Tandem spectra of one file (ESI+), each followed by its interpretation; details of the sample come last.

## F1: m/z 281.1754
95.0863[100%](C7H11+) 177.1281[99%](C12H17O+) 263.1652[88%](C16H23O3+ (H2O lost)) 123.0810[86%](C8H11O+) 109.1019[81%](C8H13+) 81.0708[75%](C6H9+) 121.1018[74%](C9H13+) 205.1230[63%](C13H17O2+ (C3H8O2 lost)) 151.1123[56%](C10H15O+) 123.1174[56%](C9H15+)
Composition C16H25O4+; not identified further. Retention time: 834 s.

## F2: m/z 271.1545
149.1329[100%](C11H17+) 169.0864[90%](C9H13O3+) 197.0815[87%](C10H13O4+ (C4H10O lost)) 113.0603[86%](C6H9O2+) 109.1018[85%](C8H13+) 153.0914[58%](C9H13O2+) 235.1698[56%] 189.1643[54%] 95.0862[39%](C7H11+) 123.0810[37%](C8H11O+)
Composition C14H23O5+; not identified further. Retention time: 830 s.

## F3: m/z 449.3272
211.1488[100%](C16H19+) 395.2958[77%](C27H39O2+ (3 H2O lost)) 253.1957[63%] 270.1986[46%](C19H26O+•) 271.2063[34%](C19H27O+) 252.1879[31%] 209.1334[30%](C16H17+) 413.3067[29%](C27H41O3+ (2 H2O lost)) 97.1019[23%](C7H13+) 95.0863[22%](C7H11+)
Composition C27H45O5+; not identified further. Likely class: Steroids and steroid derivatives. Retention time: 839 s.
Possible structures (probability): 15% CC(CCCC(C)C1C(O)CC2C3C(O)CC4CC(O)CCC4(C)C3CC(O)C21C)C(=O)O as [M+H-H2O]+; 7% 7beta,12alpha-Dihydroxy-3-oxo-5beta-cholestan-26-oic acid, CC(CCCC(C)C1CCC2C3C(O)CC4CC(=O)CCC4(C)C3CC(O)C12C)C(=O)O as [M+H]+; 78% not listed

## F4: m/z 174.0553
174.0555[100%](C10H8NO2+ (precursor)) 146.0605[88%](C9H8NO+ (CO lost)) 132.0449[26%](C8H6NO+ (C2H2O lost)) 109.1017[6%] 118.0657[6%](C8H8N+ (C2O2 lost)) 67.0552[4%] 128.0500[3%] 110.1053[2%] 95.0861[2%]
Composition C10H8NO2+; not identified further. Likely class: Indoles and derivatives. Retention time: 827 s.
Possible structures (probability): 32% (2-oxo-2,3-dihydro-1H-indol-3-yl)acetic acid, O=C(O)CC1C(O)=Nc2ccccc21 as [M+H-H2O]+; 4% 1,8b-dihydrofuro[2,3-b]indol-2-one, O=C1CC2C(=Nc3ccccc32)O1 as [M+H]+; 64% not listed

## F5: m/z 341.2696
95.0863[100%](C7H11+) 109.1018[90%](C8H13+) 81.0707[75%](C6H9+) 123.0810[73%](C8H11O+) 123.1173[66%](C9H15+) 111.0811[61%](C7H11O+) 121.1018[60%](C9H13+) 97.0655[55%](C6H9O+) 107.0861[53%](C8H11+) 109.0654[51%](C7H9O+)
Likely formula C20H36O4 ([M+H]+, ion C20H37O4+). Retention time: 828 s.

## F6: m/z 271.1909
149.1329[100%](C11H17+) 109.1017[86%](C8H13+) 169.0864[49%](C9H13O3+) 197.0815[46%] 113.0603[45%](C6H9O2+) 189.1643[39%](C14H21+ (CH6O4 lost)) 95.0862[34%](C7H11+) 153.0914[30%](C9H13O2+) 97.0655[28%](C6H9O+) 119.0861[26%](C9H11+)
Likely formula C15H26O4 ([M+H]+, ion C15H27O4+). Retention time: 829 s.

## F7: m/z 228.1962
95.0862[100%](C7H11+) 175.1488[82%](C13H19+ (2 H2O + NH3 lost)) 109.1018[73%](C8H13+) 83.0863[43%](C6H11+) 81.0707[39%](C6H9+) 193.1596[37%](C13H21O+ (H2O + NH3 lost)) 97.1019[33%](C7H13+) 133.1018[32%](C10H13+ (C3H13NO2 lost)) 67.0552[23%](C5H7+) 69.0708[23%](C5H9+)
Composition C13H26NO2+; not identified further. Likely class: Fatty Acyls. Retention time: 836 s.

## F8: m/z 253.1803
137.0601[100%](C8H9O2+) 177.0916[96%] 175.1123[95%](C12H15O+ (C3H10O2 lost)) 123.0809[77%](C8H11O+) 217.1230[69%] 235.1335[58%] 95.0862[56%](C7H11+) 193.1231[51%](C12H17O2+ (C3H8O lost)) 235.1698[46%](C15H23O2+ (H2O lost)) 69.0708[45%](C5H9+)
Composition C15H25O3+; not identified further. Retention time: 830 s.

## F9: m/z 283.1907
169.0865[100%](C9H13O3+) 151.0759[49%](C9H11O2+) 123.0810[23%](C8H11O+) 89.0605[20%] 247.1700[17%](C16H23O2+ (2 H2O lost)) 265.1807[15%](C16H25O3+ (H2O lost)) 141.1280[13%](C9H17O+) 95.0863[13%](C7H11+) 99.0812[10%](C6H11O+) 79.0551[10%](C6H7+)
Likely formula C16H26O4 ([M+H]+, ion C16H27O4+). Retention time: 826 s.

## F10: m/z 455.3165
107.0861[100%](C8H11+) 171.1172[97%](C13H15+) 95.0862[96%](C7H11+) 175.1487[96%](C13H19+) 161.1329[87%](C12H17+) 173.1330[86%](C13H17+) 147.1172[84%](C11H15+) 119.0860[78%](C9H11+) 159.1173[76%](C12H15+) 187.1487[74%](C14H19+)
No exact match. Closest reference: Asiatic Acid, CC1CCC2(C(=O)O)CCC3(C)C(=CCC4C5(C)CC(O)C(O)C(C)(CO)C5CCC43C)C2C1C ([M+H-H2O]+ 471.3469), shifted by -16.0313 (-CH4). (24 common, 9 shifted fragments) Ion formula C29H43O4+. The link is tentative. Retention time: 832 s.

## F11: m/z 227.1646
123.0810[100%](C8H11O+) 169.0864[69%](C9H13O3+ (C4H10 lost)) 121.1017[56%](C9H13+) 149.0965[56%](C10H13O+ (C3H10O2 lost)) 191.1073[54%] 85.0656[50%](C5H9O+) 209.1179[38%] 109.0654[37%](C7H9O+) 209.1539[35%](C13H21O2+ (H2O lost)) 163.1122[33%](C11H15O+ (C2H8O2 lost))
Likely formula C13H22O3 ([M+H]+, ion C13H23O3+). Retention time: 835 s.

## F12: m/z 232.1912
151.1485[100%](C11H19+ (CH7NO3 lost)) 95.0862[23%](C7H11+) 109.1017[14%](C8H13+) 169.1592[11%](C11H21O+ (CH5NO2 lost)) 73.0657[11%](C4H9O+) 111.1174[8%](C8H15+) 215.1645[7%](C12H23O3+ (NH3 lost)) 81.0706[6%](C6H9+) 69.0708[5%](C5H9+) 97.1019[4%](C7H13+)
Composition C12H26NO3+; not identified further. Retention time: 829 s.

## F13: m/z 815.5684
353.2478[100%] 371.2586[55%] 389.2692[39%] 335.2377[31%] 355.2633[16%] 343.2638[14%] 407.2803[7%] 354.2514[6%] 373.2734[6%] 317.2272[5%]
Not annotated. Retention time: 837 s.

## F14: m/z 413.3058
253.1957[100%](C19H25+) 395.2957[64%](C27H39O2+ (H2O lost)) 211.1488[46%](C16H19+) 271.2066[35%](C19H27O+) 95.0862[24%](C7H11+) 252.1876[20%](C19H24+•) 159.1172[20%](C12H15+) 147.1172[19%](C11H15+) 81.0707[17%](C6H9+) 97.1019[17%](C7H13+)
Composition C27H41O3+; not identified further. Likely class: Steroids and steroid derivatives. May be an in-source fragment. Retention time: 839 s.

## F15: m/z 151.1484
95.0862[100%](C7H11+ (C4H8 lost)) 109.1018[74%](C8H13+ (C3H6 lost)) 151.1485[35%](C11H19+ (precursor)) 81.0707[28%](C6H9+ (C5H10 lost)) 67.0552[16%](C5H7+ (C6H12 lost)) 107.0862[15%](C8H11+ (C3H8 lost)) 109.0653[10%] 105.0705[8%] 123.1174[7%](C9H15+ (C2H4 lost)) 57.0709[6%](C4H9+ (C7H10 lost))
Composition C11H19+; not identified further. Retention time: 828 s.

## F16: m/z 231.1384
231.1385[100%](C15H19O2+ (precursor)) 127.1123[97%](C8H15O+) 185.1330[50%](C14H17+ (CH2O2 lost)) 57.0709[48%](C4H9+) 159.1174[44%](C12H15+ (C3H4O2 lost)) 109.1018[42%](C8H13+) 91.0550[41%](C7H7+) 131.0860[38%](C10H11+) 105.0706[37%](C8H9+) 93.0706[32%](C7H9+)
Composition C15H19O2+; not identified further. Retention time: 837 s.

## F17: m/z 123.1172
81.0707[100%](C6H9+ (C3H6 lost)) 79.0551[75%](C6H7+ (C3H8 lost)) 123.1173[53%](C9H15+ (precursor)) 95.0499[39%] 67.0551[36%](C5H7+ (C4H8 lost)) 95.0863[31%](C7H11+ (C2H4 lost)) 105.0343[9%] 79.0188[6%] 55.0552[4%](C4H7+ (C5H8 lost)) 77.0393[4%]
Composition C9H15+; not identified further. Retention time: 833 s.

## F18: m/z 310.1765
264.1715[100%](C14H22N3O2+ (CH2O2 lost)) 310.1771[62%](C15H24N3O4+ (precursor)) 179.0821[20%](C9H11N2O2+) 274.1119[5%] 127.1123[5%](C8H15O+) 292.1656[5%](C15H22N3O3+ (H2O lost)) 123.0810[4%](C8H11O+) 109.1017[4%] 95.0863[4%] 275.2017[4%]
Likely formula C15H23N3O4 ([M+H]+, ion C15H24N3O4+). Likely class: Carboxylic acids and derivatives. Retention time: 831 s.

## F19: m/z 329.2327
275.2014[100%](C18H27O2+ (3 H2O lost)) 95.0862[24%](C7H11+) 81.0707[24%](C6H9+) 133.1016[23%](C10H13+) 159.1173[22%](C12H15+) 257.1908[21%](C18H25O+ (H8O4 lost)) 163.1122[20%](C11H15O+) 121.1017[20%](C9H13+) 145.1016[19%](C11H13+) 239.1802[19%](C18H23+ (H10O5 lost))
Ion formula probably C18H33O5+. Retention time: 838 s.

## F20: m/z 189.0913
189.0916[100%](C12H13O2+ (precursor)) 91.0549[95%](C7H7+ (C5H6O2 lost)) 171.0809[37%](C12H11O+ (H2O lost)) 143.0858[27%](C11H11+ (CH2O2 lost)) 161.0598[20%](C10H9O2+ (C2H4 lost)) 105.0342[13%](C7H5O+ (C5H8O lost)) 129.0703[10%](C10H9+ (C2H4O2 lost)) 106.9052[10%] 147.9316[9%] 105.0705[9%](C8H9+ (C4H4O2 lost))
Composition C12H13O2+; not identified further. Retention time: 825 s.

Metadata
Source: Mus musculus
Acquired on: Q-Exactive
Study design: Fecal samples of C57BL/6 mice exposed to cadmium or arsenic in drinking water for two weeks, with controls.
Run details: strain: C57BL/6; method: nanoLC Q-Exactive positive DDA; material: feces; medium: drinking water; time: 2 weeks exposure
Dataset: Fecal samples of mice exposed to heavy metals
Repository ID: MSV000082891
